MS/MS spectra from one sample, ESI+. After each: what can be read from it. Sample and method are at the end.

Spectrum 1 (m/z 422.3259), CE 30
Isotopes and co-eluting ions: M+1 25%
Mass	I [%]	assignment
51.989	3.2
57.070	7.2	C4H9+
71.085	15.5	C5H11+
149.023	100.0	C8H5O3+
167.034	17.2	C8H7O4+
189.889	4.3
214.071	4.7
Call: Ion C25H44NO4+, likely [M+NH4]+ of C25H40O4; structure open. Estimated probability 0.94. It comes off at 1215 s.

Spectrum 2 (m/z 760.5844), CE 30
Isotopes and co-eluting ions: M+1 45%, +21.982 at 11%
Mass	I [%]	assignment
86.096	6.8	C5H12N+
125.000	3.0
184.073	100.0	C5H15NO4P+
Call: Ion C42H83NO8P+, likely [M+H]+ of C42H82NO8P; structure open. Likely class: Glycerophospholipids. Estimated probability 0.94. It comes off at 1215 s.

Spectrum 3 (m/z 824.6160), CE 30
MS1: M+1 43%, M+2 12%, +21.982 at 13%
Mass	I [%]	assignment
62.003	3.4
78.012	3.9
86.096	11.0	C5H12N+
92.012	9.7
131.150	4.9
184.073	100.0	C5H15NO4P+
551.501	5.7	C35H67O4+
762.756	4.7
Call: Ion formula C47H87NO8P+; adduct and structure open. Estimated probability 1.00. It comes off at 1216 s.

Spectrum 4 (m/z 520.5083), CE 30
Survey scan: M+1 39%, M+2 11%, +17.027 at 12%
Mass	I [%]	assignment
57.067	4.0
66.889	3.8
74.096	20.6	C4H12N+
83.085	4.2	C6H11+
89.059	4.8
92.010	12.2
177.054	6.8
191.880	4.2
241.008	4.3
252.267	9.0	C17H34N+
264.267	100.0	C18H34N+
282.279	12.0	C18H36NO+
307.761	5.3
506.488	4.5
Call: [M+H-H2O]+ of Cer 18:1;O2/16:0, C34H67NO3 (rule-based lipid annotation). It comes off at 1217 s.

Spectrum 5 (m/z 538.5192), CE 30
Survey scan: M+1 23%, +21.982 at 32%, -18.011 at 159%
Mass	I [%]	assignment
87.957	6.1
100.055	5.2
123.012	5.3
264.268	100.0	C18H34N+
282.277	11.0
Call: Level 3: Cer 18:1;O2/16:0 | C34H67NO3 | [M+H]+. It comes off at 1217 s.

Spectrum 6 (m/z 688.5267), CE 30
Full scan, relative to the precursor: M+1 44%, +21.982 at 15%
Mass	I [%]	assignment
67.054	24.6	C5H7+
69.070	23.8	C5H9+
81.070	30.8	C6H9+
83.086	16.1	C6H11+
92.011	41.1
93.070	12.9	C7H9+
95.085	23.0	C7H11+
121.101	18.8	C9H13+
135.116	12.9	C10H15+
188.993	15.2
216.914	13.1
299.257	18.0	C18H35O3+
311.257	100.0	C19H35O3+
325.272	58.3	C20H37O3+
339.289	40.1	C21H39O3+
378.278	27.5	C26H36NO+
505.162	17.5
640.527	14.7
Call: Ion C38H75NO7P+, likely [M+H]+ of C38H74NO7P; structure open. Estimated probability 1.00. It comes off at 1217 s.

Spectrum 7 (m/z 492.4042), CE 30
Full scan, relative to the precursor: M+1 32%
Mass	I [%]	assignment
60.081	2.7
85.101	9.9	C6H13+
102.128	100.0
Call: Tentative composition C30H54NO4+. Estimated probability 0.81. It comes off at 1219 s.

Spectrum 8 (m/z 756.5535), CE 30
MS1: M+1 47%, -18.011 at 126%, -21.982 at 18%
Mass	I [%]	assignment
57.070	16.9	C4H9+
71.085	23.6	C5H11+
79.054	20.2	C6H7+
81.070	22.1	C6H9+
85.101	18.3	C6H13+
92.009	39.3
93.070	22.3	C7H9+
95.085	46.1	C7H11+
97.101	17.3	C7H13+
107.085	16.2	C8H11+
109.102	17.6	C8H13+
121.100	15.2	C9H13+
184.074	58.2
327.289	100.0	C20H39O3+
567.187	13.6
615.535	77.9	C40H71O4+
696.293	13.8
712.629	14.0
Call: Ion formula C42H79NO8P+; adduct and structure open. Estimated probability 0.93. It comes off at 1220 s.

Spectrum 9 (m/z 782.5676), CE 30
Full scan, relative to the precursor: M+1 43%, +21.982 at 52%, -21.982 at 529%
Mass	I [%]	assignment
92.009	18.8
124.131	19.7
127.968	16.4
146.982	37.5	C2H5NaO4P+
184.073	100.0
358.950	20.6
527.896	22.0
531.601	20.2
641.546	45.2	C40H74NaO4+
Call: Ion formula C42H82NNaO8P+; adduct and structure open. Another ion of the same compound would help confirm this. Estimated probability 0.95. It comes off at 1220 s.

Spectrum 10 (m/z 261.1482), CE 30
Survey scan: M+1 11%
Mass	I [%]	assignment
57.070	13.7	C4H9+
71.085	17.6	C5H11+
121.028	3.4
149.023	100.0	C8H5O3+
Call: Ion formula C16H21O3+; adduct and structure open. Likely class: Benzene and substituted derivatives. Estimated probability 1.00. It comes off at 1220 s.

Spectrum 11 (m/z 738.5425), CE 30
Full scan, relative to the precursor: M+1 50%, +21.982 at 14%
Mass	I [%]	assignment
67.054	40.7	C5H7+
69.070	27.5	C5H9+
79.054	37.0	C6H7+
81.070	55.7	C6H9+
91.054	33.6	C7H7+
93.070	42.7	C7H9+
95.085	55.7	C7H11+
105.070	32.6	C8H9+
107.085	31.1	C8H11+
119.085	47.4	C9H11+
121.101	41.8	C9H13+
129.054	30.7	C6H9O3+
133.101	25.1	C10H13+
203.179	31.7	C15H23+
280.301	44.4
293.282	21.6
361.273	100.0	C23H37O3+
378.275	58.7	C19H41NO4P+
Call: Ion formula C42H77NO7P+; adduct and structure open. Likely class: Glycerophospholipids. Estimated probability 0.99. It comes off at 1221 s.

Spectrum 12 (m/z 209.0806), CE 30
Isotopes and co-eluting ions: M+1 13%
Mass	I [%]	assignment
92.009	2.0
149.023	100.0	C8H5O3+ loss of C3H8O
167.034	2.4
Call: Ion C11H13O4+, likely [M+H]+ of C11H12O4; structure open. Likely class: Benzene and substituted derivatives. Estimated probability 1.00. It comes off at 1221 s.
Possible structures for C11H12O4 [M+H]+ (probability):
- 2-propoxycarbonylbenzoic acid, CCCOC(=O)c1ccccc1C(=O)O: 27%
- not listed: 73%

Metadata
Organism or sample type: Mus musculus
MS platform: Thermo Q Exactive Orbitrap
Preparation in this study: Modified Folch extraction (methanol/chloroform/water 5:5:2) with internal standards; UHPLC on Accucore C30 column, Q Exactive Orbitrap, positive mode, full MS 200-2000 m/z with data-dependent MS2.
Sample: dose: 100 uM; time: 96 h; genotype: wild type; treatment: branched-chain fatty acid mix (iso-FA 16:0, iso-FA 17:0, anteiso-FA 17:0); material: differentiated adipocytes (cultured cells); strain: 3T3-L1
Title: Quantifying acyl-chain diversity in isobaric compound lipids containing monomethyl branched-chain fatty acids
